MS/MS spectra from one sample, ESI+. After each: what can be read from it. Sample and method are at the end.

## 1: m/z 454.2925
strong (>30%): 313.2734 [C19H37O3+]
medium (5-30%): 89.0602 [C4H9O2+] 93.0568 95.0852 [C7H11+] 98.9818 111.0825 142.0321 143.0851 [C11H11+] 153.1259 [C10H17O+] 156.0623 164.1510 172.1519 188.1735 223.1056 232.0024 232.2389 239.2381 [C16H31O+] 257.2515 259.1602 275.0883 282.2850 301.0997 302.0871 314.2755 327.9654 335.1577 371.1704 373.9369
Annotation: lysophosphatidylethanolamine; LPE 16:0; C21H44NO7P; [M+H]+. Retention 398 s.

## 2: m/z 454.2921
strong (>30%): 282.2789 [C18H36NO+] 313.2718 [C19H37O3+] 314.2773
medium (5-30%): 85.0998 [C6H13+] 95.0855 [C7H11+] 98.9836 [H4O4P+] 109.1024 117.0693 [C9H9+] 117.0951 122.1037 123.1211 124.0068 151.1642 155.0084 173.8224 183.1139 [C7H20O3P+] 186.8748 198.0512 [C5H13NO5P+] 202.1171 207.9924 247.0823 259.1694 266.3357 283.2797 285.2864 295.2638 [C19H35O2+] 303.9345 358.8951
Annotation: lysophosphatidylethanolamine; LPE 16:0; C21H44NO7P; [M+H]+. Branching and the place of the chain on the backbone are not determined. Retention 405 s.

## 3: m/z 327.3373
strong (>30%): 310.3099 [C20H40NO+ (NH3 lost)]
medium (5-30%): 95.0841 [C7H11+] 98.0604 [C5H8NO+] 99.0788 [C6H11O+] 99.9752 109.1094 114.0373 128.1092 132.0816 141.1584 151.1131 192.0135 211.0804 216.1124 216.8670 237.1082 239.2281 256.2662 257.2693 264.2349 291.2881 309.2921 310.3489 311.3094 312.1550 325.3214
weak (<5%): 68.9492 93.0723
Annotation: Likely formula C20H42N2O ([M+H]+, ion C20H43N2O+). Confidence 0.96. Retention 409 s.
Possible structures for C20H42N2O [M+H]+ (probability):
N-(2-aminoethyl)octadecanamide, CCCCCCCCCCCCCCCCCC(=O)NCCN (20%)
palmitoylputrescine, CCCCCCCCCCCCCCCC(=O)NCCCCN (6%)
other (74%)

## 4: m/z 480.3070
strong (>30%): 339.2880 [C21H39O3+]
medium (5-30%): 81.0665 93.0699 [C7H9+] 97.1024 98.9829 [H4O4P+] 109.1026 111.1156 [C8H15+] 115.0367 119.0455 121.0986 123.1229 135.1185 143.1060 [C8H15O2+] 155.0131 158.9633 164.9180 173.0183 192.1091 261.0026 264.9031 265.2479 308.2957 [C20H38NO+] 309.2839 331.2268 [C21H31O3+] 340.2884 340.3480 341.2964 370.9891
Annotation: Level 3: LPE 18:1 | C23H46NO7P | [M+H]+. Retention 414 s.

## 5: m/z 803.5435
strong (>30%): 413.2664
medium (5-30%): 157.1246 172.1129 175.0278 176.0392 189.0036 [C6H5O7+] 215.1607 231.9723 247.2453 256.9569 284.8137 300.7861 301.1419 302.1484 365.2885 [C19H41O6+] 400.8323 413.3433 [C28H45O2+] 414.2704 415.2290 415.2695 [C22H39O7+] 432.2795 448.8596 454.2836 465.3671 [C30H50NaO2+] 539.3362 748.6212 760.8763
weak (<5%): 158.9689
Annotation: Composition C48H76NaO8+; not identified further. Likely class: Steroids and steroid derivatives. Confidence 0.98. Retention 591 s.

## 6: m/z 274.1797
strong (>30%): 147.0685 175.0632 188.0705 [C11H10NO2+ (C6H14 lost)] 274.1792 [C17H24NO2+ precursor]
medium (5-30%): 93.0586 94.0604 104.0485 [C7H6N+] 107.9675 115.0519 118.0618 132.0425 132.0767 146.0559 148.0712 159.0763 160.0773 161.0443 172.0759 [C11H10NO+] 174.0584 174.0846 177.0161 189.0735 190.0842 [C11H12NO2+ (C6H12 lost)] 198.0903 202.1017 217.0950 218.1037 272.1957
Annotation: Likely formula C17H23NO2 ([M+H]+, ion C17H24NO2+). Confidence 0.98. Retention 651 s.

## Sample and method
Source given for the study: Homo sapiens
MS platform: maXis
Preparation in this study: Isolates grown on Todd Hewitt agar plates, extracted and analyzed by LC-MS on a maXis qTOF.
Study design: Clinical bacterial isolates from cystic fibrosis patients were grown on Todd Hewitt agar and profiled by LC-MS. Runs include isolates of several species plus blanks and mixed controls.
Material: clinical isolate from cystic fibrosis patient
Medium: Todd Hewitt agar
Title: CF Strains Todd Hewitt Agar
MassIVE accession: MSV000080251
